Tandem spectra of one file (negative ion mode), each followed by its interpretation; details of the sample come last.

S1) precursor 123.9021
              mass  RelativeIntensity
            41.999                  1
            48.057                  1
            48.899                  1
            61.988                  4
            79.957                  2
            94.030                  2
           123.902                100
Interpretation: Unknown. RT 5.3 min. Energy setting: 77.

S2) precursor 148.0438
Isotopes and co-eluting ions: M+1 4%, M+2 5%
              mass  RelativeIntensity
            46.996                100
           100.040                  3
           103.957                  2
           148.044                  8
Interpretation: Ion formula C5H10NO2S-; adduct and structure open. (p = 1.00). RT 5.4 min. Energy setting: 77.
Peak assignments: 148.044 = precursor | 46.996 = CH3S-

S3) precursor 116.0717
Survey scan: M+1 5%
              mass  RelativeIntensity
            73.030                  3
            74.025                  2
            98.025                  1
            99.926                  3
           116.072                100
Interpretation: C5H10NO2-; most likely C5H11NO2 as [M-H]-. No structure assigned. (p = 0.98). RT 5.7 min. Energy setting: 77.
Peak assignments: 116.072 = precursor | 74.025 = C2H4NO2- (C3H6 lost) | 73.030 = C3H5O2- (C2H5N lost)
Structure candidates for C5H11NO2 [M-H]-, most likely first: VALINE, CC(C)C(N)C(=O)O 10% | other 90%

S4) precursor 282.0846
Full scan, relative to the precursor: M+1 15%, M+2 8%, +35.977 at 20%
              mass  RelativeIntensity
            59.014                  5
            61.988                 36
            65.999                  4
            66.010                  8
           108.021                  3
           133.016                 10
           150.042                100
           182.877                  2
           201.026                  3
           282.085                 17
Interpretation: Ion formula C10H12N5O5-; adduct and structure open. (p = 0.99). RT 5.1 min. Energy setting: 77.
Peak assignments: 282.085 = precursor | 150.042 = C5H4N5O- | 59.014 = C2H3O2-

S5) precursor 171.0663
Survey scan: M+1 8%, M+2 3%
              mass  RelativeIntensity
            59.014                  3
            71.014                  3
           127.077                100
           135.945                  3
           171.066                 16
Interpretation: C8H11O4-; most likely C8H12O4 as [M-H]-. No structure assigned. (p = 0.99). RT 5.7 min. Energy setting: 77.
Peak assignments: 171.066 = precursor | 127.077 = C7H11O2- (CO2 lost)

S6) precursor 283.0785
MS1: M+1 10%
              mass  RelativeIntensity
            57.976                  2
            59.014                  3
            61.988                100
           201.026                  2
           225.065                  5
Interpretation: Precursor ion composition C8H15N2O9-; no structure assigned. RT 5.0 min. Energy setting: 77.

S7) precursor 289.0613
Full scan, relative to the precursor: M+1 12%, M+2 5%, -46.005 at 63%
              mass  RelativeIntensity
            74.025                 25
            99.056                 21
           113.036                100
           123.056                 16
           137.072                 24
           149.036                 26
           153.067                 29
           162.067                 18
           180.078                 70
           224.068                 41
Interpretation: Ion formula C9H13N4O5S-; adduct and structure open. (p = 0.99). RT 5.7 min. Energy setting: 77.
Peak assignments: 224.068 = C9H10N3O4- (H3NOS lost) | 180.078 = C8H10N3O2- | 162.067 = C8H8N3O- | 153.067 = C7H9N2O2- | 149.036 = C7H5N2O2- | 137.072 = C7H9N2O- | 123.056 = C6H7N2O- | 113.036 = C4H5N2O2- | 99.056 = C4H7N2O- | 74.025 = C2H4NO2-

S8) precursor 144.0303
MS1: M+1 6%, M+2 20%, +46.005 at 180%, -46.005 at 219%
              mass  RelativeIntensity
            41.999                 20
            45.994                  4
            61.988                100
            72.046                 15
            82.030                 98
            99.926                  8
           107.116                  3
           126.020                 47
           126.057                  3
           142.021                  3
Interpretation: Ion formula C5H6NO4-; adduct and structure open. (p = 1.00). RT 4.8 min. Energy setting: 77.
Peak assignments: 126.020 = C5H4NO3- (H2O lost) | 82.030 = C4H4NO- (CH2O3 lost) | 72.046 = C3H6NO- (C2O3 lost) | 41.999 = CNO-

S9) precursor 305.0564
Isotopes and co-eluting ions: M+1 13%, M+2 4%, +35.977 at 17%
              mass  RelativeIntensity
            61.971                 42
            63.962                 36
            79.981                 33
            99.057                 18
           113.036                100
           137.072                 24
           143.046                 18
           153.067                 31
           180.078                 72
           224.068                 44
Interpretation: Ion formula probably C9H13N4O6S-. (p = 0.81). RT 4.8 min. Energy setting: 77.
Peak assignments: 224.068 = C9H10N3O4- (H3NO2S lost) | 180.078 = C8H10N3O2- | 153.067 = C7H9N2O2- | 143.046 = C5H7N2O3- | 137.072 = C7H9N2O- | 113.036 = C4H5N2O2- | 99.057 = C4H7N2O-

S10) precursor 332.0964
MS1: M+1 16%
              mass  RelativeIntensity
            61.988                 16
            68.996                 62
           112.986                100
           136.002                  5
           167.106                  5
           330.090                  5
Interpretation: Ion formula C11H17F3NO7-; adduct and structure open. Another ion of the same compound would help confirm this. (p = 0.98). RT 5.2 min. Energy setting: 77.
Peak assignments: 167.106 = C8H14F3- | 136.002 = C4HF3NO- | 112.986 = C2F3O2- | 68.996 = CF3-

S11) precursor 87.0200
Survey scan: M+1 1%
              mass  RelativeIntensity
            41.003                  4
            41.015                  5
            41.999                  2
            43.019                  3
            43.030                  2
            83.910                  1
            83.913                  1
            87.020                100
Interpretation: Ion formula C2H3N2O2-; adduct and structure open. (p = 0.99). RT 4.9 min. Energy setting: 77.
Peak assignments: 87.020 = precursor | 41.999 = CNO- (CH3NO lost)

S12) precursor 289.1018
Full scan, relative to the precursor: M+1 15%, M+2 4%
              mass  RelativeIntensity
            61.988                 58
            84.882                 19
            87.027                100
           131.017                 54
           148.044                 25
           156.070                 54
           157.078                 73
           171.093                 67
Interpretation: Ion formula probably C15H17N2O2S-. Another ion of the same compound would help confirm this. (p = 0.88). RT 5.4 min. Energy setting: 77.
Peak assignments: 171.093 = C11H11N2- | 157.078 = C10H9N2- | 156.070 = C10H8N2-• | 148.044 = C5H10NO2S- | 131.017 = C5H7O2S- | 87.027 = C4H7S-

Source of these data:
Organism or sample type: Mus musculus
Mass spectrometer: Thermo orbitrap exploris 240
Sample: material: differentiated brown adipocytes; genotype: MBC knockout; treatment: 13C-labelled BCAA (Leu, Ile, Val) tracer; time: 6 h; chromatography: HILIC; ACQUITY UPLC BEH Amide (100 × 2.1mm, 1.7um); Cell
Study: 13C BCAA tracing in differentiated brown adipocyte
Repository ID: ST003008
